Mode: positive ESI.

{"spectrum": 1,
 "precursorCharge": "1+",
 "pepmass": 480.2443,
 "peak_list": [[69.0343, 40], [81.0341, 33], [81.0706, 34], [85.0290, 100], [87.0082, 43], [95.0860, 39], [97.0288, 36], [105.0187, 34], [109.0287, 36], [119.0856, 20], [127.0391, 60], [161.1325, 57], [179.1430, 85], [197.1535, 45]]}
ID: C21H38NO11+; most likely C21H34O11 as [M+NH4]+. No structure assigned. (p = 0.97). Collision energy 27.5.
Fragment ions: 197.1535 C12H21O2+; 179.1430 C12H19O+; 161.1325 C12H17+; 127.0391 C6H7O3+; 119.0856 C9H11+; 109.0287 C6H5O2+; 105.0187 C3H5O4+; 97.0288 C5H5O2+; 95.0860 C7H11+; 87.0082 C3H3O3+; 85.0290 C4H5O2+; 81.0706 C6H9+; 81.0341 C5H5O+; 69.0343 C4H5O+

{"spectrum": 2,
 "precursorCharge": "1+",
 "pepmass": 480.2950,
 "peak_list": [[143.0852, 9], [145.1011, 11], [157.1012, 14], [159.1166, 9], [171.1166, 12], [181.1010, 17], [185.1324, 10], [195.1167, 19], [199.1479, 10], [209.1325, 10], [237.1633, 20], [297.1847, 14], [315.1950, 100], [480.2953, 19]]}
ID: C26H42NO7+; most likely C26H38O7 as [M+NH4]+. No structure assigned. (p = 0.96). Collision energy 27.5.
Fragment ions: 480.2953 C26H42NO7+ (precursor); 315.1950 C20H27O3+; 237.1633 C18H21+; 209.1325 C16H17+; 199.1479 C15H19+; 195.1167 C15H15+; 185.1324 C14H17+; 181.1010 C14H13+; 171.1166 C13H15+; 159.1166 C12H15+; 157.1012 C12H13+; 145.1011 C11H13+; 143.0852 C11H11+

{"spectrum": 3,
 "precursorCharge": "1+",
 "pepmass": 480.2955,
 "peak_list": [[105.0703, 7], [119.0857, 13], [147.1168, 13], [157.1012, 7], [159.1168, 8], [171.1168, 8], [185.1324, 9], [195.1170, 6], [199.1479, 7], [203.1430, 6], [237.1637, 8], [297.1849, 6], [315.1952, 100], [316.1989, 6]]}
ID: C26H42NO7+; most likely C26H38O7 as [M+NH4]+. No structure assigned. (p = 0.97). Collision energy 27.5.
Fragment ions: 315.1952 C20H27O3+; 237.1637 C18H21+; 203.1430 C14H19O+; 199.1479 C15H19+; 195.1170 C15H15+; 185.1324 C14H17+; 171.1168 C13H15+; 159.1168 C12H15+; 157.1012 C12H13+; 147.1168 C11H15+; 119.0857 C9H11+; 105.0703 C8H9+

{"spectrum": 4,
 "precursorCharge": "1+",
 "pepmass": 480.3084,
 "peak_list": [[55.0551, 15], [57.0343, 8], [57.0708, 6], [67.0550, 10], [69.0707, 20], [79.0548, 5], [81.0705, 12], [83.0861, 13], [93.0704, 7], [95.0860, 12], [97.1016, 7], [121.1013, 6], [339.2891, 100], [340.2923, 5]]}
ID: Fragments are those of a lysophosphatidylethanolamine. Mass fits LPE 18:1, C23H46NO7P, as [M+H]+. Collision energy 27.5.
Fragment ions: 339.2891 C21H39O3+; 121.1013 C9H13+; 97.1016 C7H13+; 95.0860 C7H11+; 93.0704 C7H9+; 83.0861 C6H11+; 81.0705 C6H9+; 79.0548 C6H7+; 69.0707 C5H9+; 67.0550 C5H7+; 57.0708 C4H9+; 57.0343 C3H5O+; 55.0551 C4H7+

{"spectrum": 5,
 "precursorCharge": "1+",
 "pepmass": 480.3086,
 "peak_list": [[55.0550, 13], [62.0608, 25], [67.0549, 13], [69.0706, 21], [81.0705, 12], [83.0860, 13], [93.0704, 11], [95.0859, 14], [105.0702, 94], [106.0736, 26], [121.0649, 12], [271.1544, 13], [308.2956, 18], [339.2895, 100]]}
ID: lysophosphatidylethanolamine; LPE 18:1; C23H46NO7P; [M+H]+. Collision energy 27.5.
Fragment ions: 339.2895 C21H39O3+; 308.2956 C20H38NO+; 121.0649 C8H9O+; 105.0702 C8H9+; 95.0859 C7H11+; 93.0704 C7H9+; 83.0860 C6H11+; 81.0705 C6H9+; 69.0706 C5H9+; 67.0549 C5H7+; 62.0608 C2H8NO+; 55.0550 C4H7+

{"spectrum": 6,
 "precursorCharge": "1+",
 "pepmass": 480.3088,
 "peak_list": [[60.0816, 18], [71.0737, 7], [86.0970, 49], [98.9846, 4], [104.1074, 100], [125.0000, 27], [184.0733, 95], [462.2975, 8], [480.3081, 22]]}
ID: Fragments are those of a lysophosphatidylcholine. Mass fits LPC 15:1, C23H46NO7P, as [M+H]+. Collision energy 27.5.
Fragment ions: 480.3081 C23H47NO7P+ (precursor); 462.2975 C23H45NO6P+; 184.0733 C5H15NO4P+; 125.0000 C2H6O4P+; 104.1074 C5H14NO+; 98.9846 H4O4P+; 86.0970 C5H12N+; 60.0816 C3H10N+

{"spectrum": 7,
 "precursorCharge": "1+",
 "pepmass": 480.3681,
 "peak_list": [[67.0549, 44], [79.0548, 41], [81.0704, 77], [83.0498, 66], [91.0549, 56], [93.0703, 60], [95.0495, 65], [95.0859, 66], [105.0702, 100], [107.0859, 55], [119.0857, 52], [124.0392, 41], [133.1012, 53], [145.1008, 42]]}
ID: Ion formula C28H50NO5+; adduct and structure open. (p = 1.00). Collision energy 27.5.
Fragment ions: 145.1008 C11H13+; 133.1012 C10H13+; 119.0857 C9H11+; 107.0859 C8H11+; 105.0702 C8H9+; 95.0859 C7H11+; 95.0495 C6H7O+; 93.0703 C7H9+; 91.0549 C7H7+; 83.0498 C5H7O+; 81.0704 C6H9+; 79.0548 C6H7+; 67.0549 C5H7+

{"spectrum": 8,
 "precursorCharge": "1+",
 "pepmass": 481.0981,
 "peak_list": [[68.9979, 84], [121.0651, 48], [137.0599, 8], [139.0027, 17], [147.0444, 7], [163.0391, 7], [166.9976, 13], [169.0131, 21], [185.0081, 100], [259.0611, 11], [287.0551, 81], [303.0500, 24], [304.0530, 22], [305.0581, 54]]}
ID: C21H21O13+; most likely C21H20O13 as [M+H]+. No structure assigned. (p = 0.95). Collision energy 27.5.
Fragment ions: 303.0500 C15H11O7+; 287.0551 C15H11O6+; 259.0611 C14H11O5+; 185.0081 C7H5O6+; 169.0131 C7H5O5+; 163.0391 C9H7O3+; 147.0444 C9H7O2+; 137.0599 C8H9O2+; 121.0651 C8H9O+; 68.9979 C3HO2+

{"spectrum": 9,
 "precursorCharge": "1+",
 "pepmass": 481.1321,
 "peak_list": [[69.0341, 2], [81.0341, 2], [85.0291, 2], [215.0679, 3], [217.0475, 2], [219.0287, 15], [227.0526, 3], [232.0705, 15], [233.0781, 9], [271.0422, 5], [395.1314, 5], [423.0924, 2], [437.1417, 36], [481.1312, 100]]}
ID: C20H26NaO12+; most likely C20H26O12 as [M+Na]+. No structure assigned. Likely class: Organooxygen compounds. (p = 0.93). Collision energy 27.5.
Chance of each structure for C20H26O12 [M+Na]+: 0.20 COc1cc(C=CCO)cc(OC)c1OC1OC(COC(=O)CC(=O)O)C(O)C(O)C1O (in silico); 0.80 other
Fragment ions: 481.1312 C20H26NaO12+ (precursor); 437.1417 C19H26NaO10+; 395.1314 C17H24NaO9+; 271.0422 C9H12NaO8+; 233.0781 C11H14NaO4+; 232.0705 C11H13NaO4+•; 227.0526 C8H12NaO6+; 219.0287 C11H7O5+; 217.0475 C10H10NaO4+; 215.0679 C11H12NaO3+; 85.0291 C4H5O2+; 81.0341 C5H5O+; 69.0341 C4H5O+

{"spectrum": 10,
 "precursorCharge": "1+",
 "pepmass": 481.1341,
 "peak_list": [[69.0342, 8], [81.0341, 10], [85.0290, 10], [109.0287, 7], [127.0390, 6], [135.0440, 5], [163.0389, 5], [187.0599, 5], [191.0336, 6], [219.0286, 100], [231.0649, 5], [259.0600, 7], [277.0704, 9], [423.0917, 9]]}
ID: Best formula C22H24O12 as [M+H]+; not identified further. Collision energy 27.5.
Fragment ions: 423.0917 C19H19O11+; 277.0704 C14H13O6+; 259.0600 C14H11O5+; 231.0649 C13H11O4+; 219.0286 C11H7O5+; 191.0336 C10H7O4+; 187.0599 C8H11O5+; 163.0389 C9H7O3+; 135.0440 C8H7O2+; 127.0390 C6H7O3+; 109.0287 C6H5O2+; 85.0290 C4H5O2+; 81.0341 C5H5O+; 69.0342 C4H5O+

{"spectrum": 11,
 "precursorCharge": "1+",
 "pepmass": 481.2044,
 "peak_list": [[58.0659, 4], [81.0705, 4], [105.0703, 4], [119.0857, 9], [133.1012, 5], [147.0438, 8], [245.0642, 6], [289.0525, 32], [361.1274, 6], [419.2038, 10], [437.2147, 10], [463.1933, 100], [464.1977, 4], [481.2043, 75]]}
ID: C22H34NaO10+; most likely C22H34O10 as [M+Na]+. No structure assigned. (p = 0.96). Collision energy 27.5.
Fragment ions: 481.2043 C22H34NaO10+ (precursor); 463.1933 C22H32NaO9+; 437.2147 C21H34NaO8+; 419.2038 C21H32NaO7+; 289.0525 C9H14NaO9+; 245.0642 C8H14NaO7+; 147.0438 C9H7O2+; 133.1012 C10H13+; 119.0857 C9H11+; 81.0705 C6H9+

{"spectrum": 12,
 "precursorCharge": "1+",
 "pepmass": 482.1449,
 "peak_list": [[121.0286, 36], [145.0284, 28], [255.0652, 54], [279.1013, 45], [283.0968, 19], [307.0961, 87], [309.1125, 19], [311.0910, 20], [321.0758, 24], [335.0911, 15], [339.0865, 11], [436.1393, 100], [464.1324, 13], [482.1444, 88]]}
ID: Formula only (level 4): ion C25H24NO9+; adduct uncertain. Collision energy 27.5.
Fragment ions: 482.1444 C25H24NO9+ (precursor); 436.1393 C24H22NO7+; 339.0865 C19H15O6+; 335.0911 C20H15O5+; 321.0758 C19H13O5+; 311.0910 C18H15O5+; 309.1125 C19H17O4+; 307.0961 C19H15O4+; 283.0968 C17H15O4+; 279.1013 C18H15O3+; 255.0652 C15H11O4+; 145.0284 C9H5O2+; 121.0286 C7H5O2+

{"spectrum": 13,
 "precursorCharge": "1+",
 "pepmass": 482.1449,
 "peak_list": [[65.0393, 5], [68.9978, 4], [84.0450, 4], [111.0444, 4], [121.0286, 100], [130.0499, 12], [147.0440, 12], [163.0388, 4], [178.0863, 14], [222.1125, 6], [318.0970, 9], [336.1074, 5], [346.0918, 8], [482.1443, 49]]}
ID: The ion is best explained as C25H24NO9+. Collision energy 27.5.
Fragment ions: 482.1443 C25H24NO9+ (precursor); 346.0918 C17H16NO7+; 336.1074 C16H18NO7+; 318.0970 C16H16NO6+; 222.1125 C12H16NO3+; 178.0863 C10H12NO2+; 147.0440 C9H7O2+; 130.0499 C5H8NO3+; 121.0286 C7H5O2+; 84.0450 C4H6NO+; 68.9978 C3HO2+; 65.0393 C5H5+

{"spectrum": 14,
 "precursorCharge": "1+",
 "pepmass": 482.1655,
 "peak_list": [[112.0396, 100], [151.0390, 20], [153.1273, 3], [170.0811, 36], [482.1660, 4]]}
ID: Formula only (level 4): ion C22H28NO11+; adduct uncertain. Collision energy 27.5.
Fragment ions: 482.1660 C22H28NO11+ (precursor); 170.0811 C8H12NO3+; 151.0390 C8H7O3+

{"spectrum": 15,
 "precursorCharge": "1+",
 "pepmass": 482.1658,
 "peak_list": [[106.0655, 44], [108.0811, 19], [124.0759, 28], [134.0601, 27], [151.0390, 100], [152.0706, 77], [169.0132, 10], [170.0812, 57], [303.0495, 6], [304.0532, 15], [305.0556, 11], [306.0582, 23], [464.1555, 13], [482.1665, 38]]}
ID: C22H28NO11+; most likely C22H27NO11 as [M+H]+. No structure assigned. (p = 0.96). Collision energy 27.5.
Chance of each structure for C22H27NO11 [M+H]+: 0.17 COc1cc(C(=O)OCC2OC(OCc3cnc(C)c(O)c3CO)C(O)C(O)C2O)ccc1O (in silico); 0.83 other
Fragment ions: 482.1665 C22H28NO11+ (precursor); 464.1555 C22H26NO10+; 306.0582 C11H14O10+•; 303.0495 C15H11O7+; 170.0812 C8H12NO3+; 169.0132 C7H5O5+; 152.0706 C8H10NO2+; 151.0390 C8H7O3+; 134.0601 C8H8NO+; 124.0759 C7H10NO+; 108.0811 C7H10N+; 106.0655 C7H8N+

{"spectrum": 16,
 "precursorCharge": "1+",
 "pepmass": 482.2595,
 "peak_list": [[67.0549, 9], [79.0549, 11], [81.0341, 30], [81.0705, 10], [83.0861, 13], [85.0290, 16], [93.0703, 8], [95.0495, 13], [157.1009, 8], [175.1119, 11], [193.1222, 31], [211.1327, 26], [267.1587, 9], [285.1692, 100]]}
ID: C21H40NO11+; most likely C21H36O11 as [M+NH4]+. No structure assigned. (p = 0.96). Collision energy 27.5.
Fragment ions: 285.1692 C15H25O5+; 211.1327 C12H19O3+; 193.1222 C12H17O2+; 175.1119 C12H15O+; 157.1009 C12H13+; 95.0495 C6H7O+; 93.0703 C7H9+; 85.0290 C4H5O2+; 83.0861 C6H11+; 81.0705 C6H9+; 81.0341 C5H5O+; 79.0549 C6H7+; 67.0549 C5H7+

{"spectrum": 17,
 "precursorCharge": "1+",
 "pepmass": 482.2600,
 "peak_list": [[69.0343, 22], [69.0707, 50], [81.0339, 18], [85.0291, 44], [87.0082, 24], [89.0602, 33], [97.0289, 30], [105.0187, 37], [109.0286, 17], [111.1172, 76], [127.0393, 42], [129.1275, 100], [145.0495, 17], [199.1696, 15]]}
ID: C21H40NO11+; most likely C21H36O11 as [M+NH4]+. No structure assigned. (p = 0.94). Collision energy 27.5.
Fragment ions: 199.1696 C12H23O2+; 145.0495 C6H9O4+; 129.1275 C8H17O+; 127.0393 C6H7O3+; 111.1172 C8H15+; 109.0286 C6H5O2+; 105.0187 C3H5O4+; 97.0289 C5H5O2+; 89.0602 C4H9O2+; 87.0082 C3H3O3+; 85.0291 C4H5O2+; 81.0339 C5H5O+; 69.0707 C5H9+; 69.0343 C4H5O+

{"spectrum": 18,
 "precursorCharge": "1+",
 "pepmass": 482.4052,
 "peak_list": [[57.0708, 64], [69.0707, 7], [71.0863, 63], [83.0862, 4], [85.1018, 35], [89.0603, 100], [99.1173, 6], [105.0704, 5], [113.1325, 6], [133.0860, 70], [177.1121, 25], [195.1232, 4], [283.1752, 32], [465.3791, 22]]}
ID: C25H56NO7+; most likely C25H52O7 as [M+NH4]+. No structure assigned. (p = 0.92). Collision energy 27.5.
Chance of each structure for C25H52O7 [M+NH4]+: 0.30 CCCCCCCCCCCCCOCCOCCOCCOCCOCCOCCO; 0.10 CC(C)CCCCCCCCCCOCCOCCOCCOCCOCCOCCO; 0.60 other
Fragment ions: 465.3791 C25H53O7+; 283.1752 C12H27O7+; 195.1232 C8H19O5+; 113.1325 C8H17+; 105.0704 C8H9+; 99.1173 C7H15+; 85.1018 C6H13+; 71.0863 C5H11+; 69.0707 C5H9+; 57.0708 C4H9+

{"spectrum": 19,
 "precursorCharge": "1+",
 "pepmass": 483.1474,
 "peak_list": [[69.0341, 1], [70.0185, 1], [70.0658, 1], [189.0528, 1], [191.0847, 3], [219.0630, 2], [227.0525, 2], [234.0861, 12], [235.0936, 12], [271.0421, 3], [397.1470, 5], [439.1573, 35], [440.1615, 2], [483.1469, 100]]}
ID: C20H28NaO12+; most likely C20H28O12 as [M+Na]+. No structure assigned. (p = 0.97). Collision energy 27.5.
Chance of each structure for C20H28O12 [M+Na]+: 0.15 COc1cc(CCCO)cc(OC)c1OC1OC(COC(=O)CC(=O)O)C(O)C(O)C1O (in silico); 0.85 other
Fragment ions: 483.1469 C20H28NaO12+ (precursor); 439.1573 C19H28NaO10+; 397.1470 C17H26NaO9+; 271.0421 C9H12NaO8+; 235.0936 C11H16NaO4+; 234.0861 C11H15NaO4+•; 227.0525 C8H12NaO6+; 219.0630 C10H12NaO4+

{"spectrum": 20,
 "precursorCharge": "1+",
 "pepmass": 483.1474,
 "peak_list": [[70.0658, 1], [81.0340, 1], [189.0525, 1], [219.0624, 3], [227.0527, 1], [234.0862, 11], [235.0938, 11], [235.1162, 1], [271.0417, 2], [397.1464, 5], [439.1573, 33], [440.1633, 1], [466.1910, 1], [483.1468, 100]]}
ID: C20H28NaO12+; most likely C20H28O12 as [M+Na]+. No structure assigned. (p = 0.98). Collision energy 27.5.
Chance of each structure for C20H28O12 [M+Na]+: 0.15 COc1cc(CCCO)cc(OC)c1OC1OC(COC(=O)CC(=O)O)C(O)C(O)C1O (in silico); 0.85 other
Fragment ions: 483.1468 C20H28NaO12+ (precursor); 439.1573 C19H28NaO10+; 397.1464 C17H26NaO9+; 235.0938 C11H16NaO4+; 234.0862 C11H15NaO4+•; 227.0527 C8H12NaO6+; 219.0624 C10H12NaO4+

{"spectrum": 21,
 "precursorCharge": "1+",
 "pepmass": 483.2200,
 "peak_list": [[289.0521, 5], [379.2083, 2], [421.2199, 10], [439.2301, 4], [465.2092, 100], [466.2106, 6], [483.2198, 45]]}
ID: C22H36NaO10+; most likely C22H36O10 as [M+Na]+. No structure assigned. (p = 0.93). Collision energy 27.5.
Fragment ions: 483.2198 C22H36NaO10+ (precursor); 465.2092 C22H34NaO9+; 421.2199 C21H34NaO7+

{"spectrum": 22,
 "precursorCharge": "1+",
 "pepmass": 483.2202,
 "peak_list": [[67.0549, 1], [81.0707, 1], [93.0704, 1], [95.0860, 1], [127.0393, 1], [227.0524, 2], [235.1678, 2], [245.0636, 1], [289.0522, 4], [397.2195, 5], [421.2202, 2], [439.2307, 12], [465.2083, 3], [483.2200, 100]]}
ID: C22H36NaO10+; most likely C22H36O10 as [M+Na]+. No structure assigned. (p = 0.98). Collision energy 27.5.
Fragment ions: 483.2200 C22H36NaO10+ (precursor); 439.2307 C21H36NaO8+; 421.2202 C21H34NaO7+; 397.2195 C19H34NaO7+; 245.0636 C8H14NaO7+; 235.1678 C13H24NaO2+; 227.0524 C8H12NaO6+; 127.0393 C6H7O3+; 95.0860 C7H11+; 93.0704 C7H9+; 81.0707 C6H9+; 67.0549 C5H7+

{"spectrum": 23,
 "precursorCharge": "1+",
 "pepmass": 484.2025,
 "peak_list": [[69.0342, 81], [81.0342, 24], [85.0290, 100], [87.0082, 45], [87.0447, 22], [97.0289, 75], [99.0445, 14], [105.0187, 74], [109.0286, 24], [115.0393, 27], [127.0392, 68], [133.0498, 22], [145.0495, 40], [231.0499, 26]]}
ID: C19H34NO13+; most likely C19H30O13 as [M+NH4]+. No structure assigned. (p = 1.00). Collision energy 27.5.
Fragment ions: 231.0499 C9H11O7+; 145.0495 C6H9O4+; 133.0498 C5H9O4+; 127.0392 C6H7O3+; 115.0393 C5H7O3+; 109.0286 C6H5O2+; 105.0187 C3H5O4+; 99.0445 C5H7O2+; 97.0289 C5H5O2+; 87.0447 C4H7O2+; 87.0082 C3H3O3+; 85.0290 C4H5O2+; 81.0342 C5H5O+; 69.0342 C4H5O+

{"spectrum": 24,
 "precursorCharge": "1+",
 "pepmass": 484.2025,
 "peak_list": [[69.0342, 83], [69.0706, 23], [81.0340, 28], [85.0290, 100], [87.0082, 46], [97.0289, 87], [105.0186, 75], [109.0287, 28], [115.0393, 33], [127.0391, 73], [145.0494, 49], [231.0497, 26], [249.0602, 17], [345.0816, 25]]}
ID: C19H34NO13+; most likely C19H30O13 as [M+NH4]+. No structure assigned. (p = 1.00). Collision energy 27.5.
Fragment ions: 249.0602 C9H13O8+; 231.0497 C9H11O7+; 145.0494 C6H9O4+; 127.0391 C6H7O3+; 115.0393 C5H7O3+; 109.0287 C6H5O2+; 105.0186 C3H5O4+; 97.0289 C5H5O2+; 87.0082 C3H3O3+; 85.0290 C4H5O2+; 81.0340 C5H5O+; 69.0706 C5H9+; 69.0342 C4H5O+

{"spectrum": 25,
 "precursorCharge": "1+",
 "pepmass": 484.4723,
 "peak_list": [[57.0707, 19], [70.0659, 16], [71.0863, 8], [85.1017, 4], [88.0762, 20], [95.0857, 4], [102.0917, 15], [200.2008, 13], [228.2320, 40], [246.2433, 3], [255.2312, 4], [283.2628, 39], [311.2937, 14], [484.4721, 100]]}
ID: Ion formula C30H62NO3+; adduct and structure open. (p = 0.97). Collision energy 27.5.
Fragment ions: 484.4721 C30H62NO3+ (precursor); 311.2937 C20H39O2+; 283.2628 C18H35O2+; 246.2433 C14H32NO2+; 228.2320 C14H30NO+; 200.2008 C12H26NO+; 95.0857 C7H11+; 85.1017 C6H13+; 71.0863 C5H11+; 57.0707 C4H9+

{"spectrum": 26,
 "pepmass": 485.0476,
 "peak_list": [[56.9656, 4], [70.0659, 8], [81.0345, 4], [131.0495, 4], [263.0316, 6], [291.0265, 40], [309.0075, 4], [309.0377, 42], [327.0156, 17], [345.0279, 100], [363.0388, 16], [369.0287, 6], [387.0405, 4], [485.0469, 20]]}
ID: Unassigned. Collision energy 27.5.

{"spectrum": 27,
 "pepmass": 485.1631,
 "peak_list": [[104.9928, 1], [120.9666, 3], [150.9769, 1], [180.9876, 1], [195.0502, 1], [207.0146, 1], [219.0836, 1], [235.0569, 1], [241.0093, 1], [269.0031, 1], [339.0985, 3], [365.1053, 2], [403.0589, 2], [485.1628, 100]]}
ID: No annotation. Collision energy 27.5.

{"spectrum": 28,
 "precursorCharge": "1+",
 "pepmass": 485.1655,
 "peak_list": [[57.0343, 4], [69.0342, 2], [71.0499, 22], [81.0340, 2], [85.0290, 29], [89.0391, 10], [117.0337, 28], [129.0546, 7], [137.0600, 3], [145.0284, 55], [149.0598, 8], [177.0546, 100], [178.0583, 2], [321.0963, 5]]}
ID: Ion formula C22H29O12+; adduct and structure open. (p = 0.99). Collision energy 27.5.
Fragment ions: 321.0963 C16H17O7+; 177.0546 C10H9O3+; 149.0598 C9H9O2+; 145.0284 C9H5O2+; 129.0546 C6H9O3+; 117.0337 C8H5O+; 89.0391 C7H5+; 85.0290 C4H5O2+; 71.0499 C4H7O+

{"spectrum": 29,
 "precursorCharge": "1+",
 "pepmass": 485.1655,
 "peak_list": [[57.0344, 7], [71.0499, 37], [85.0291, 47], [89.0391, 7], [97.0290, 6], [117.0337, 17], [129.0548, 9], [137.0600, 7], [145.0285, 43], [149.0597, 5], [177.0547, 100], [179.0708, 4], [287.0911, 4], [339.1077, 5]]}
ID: Ion formula C22H29O12+; adduct and structure open. (p = 0.99). Collision energy 27.5.
Fragment ions: 339.1077 C16H19O8+; 179.0708 C10H11O3+; 177.0547 C10H9O3+; 149.0597 C9H9O2+; 145.0285 C9H5O2+; 137.0600 C8H9O2+; 129.0548 C6H9O3+; 117.0337 C8H5O+; 97.0290 C5H5O2+; 89.0391 C7H5+; 85.0291 C4H5O2+; 71.0499 C4H7O+; 57.0344 C3H5O+

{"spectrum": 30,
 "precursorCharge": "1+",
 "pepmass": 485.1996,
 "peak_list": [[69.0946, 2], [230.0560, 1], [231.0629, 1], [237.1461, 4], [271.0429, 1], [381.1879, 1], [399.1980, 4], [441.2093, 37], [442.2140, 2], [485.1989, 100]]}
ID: C21H34NaO11+; most likely C21H34O11 as [M+Na]+. No structure assigned. (p = 0.97). Collision energy 27.5.
Fragment ions: 485.1989 C21H34NaO11+ (precursor); 441.2093 C20H34NaO9+; 399.1980 C18H32NaO8+; 237.1461 C12H22NaO3+

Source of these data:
Organism listed for the study: Scutellaria barbata
MS platform: Q Exactive
Data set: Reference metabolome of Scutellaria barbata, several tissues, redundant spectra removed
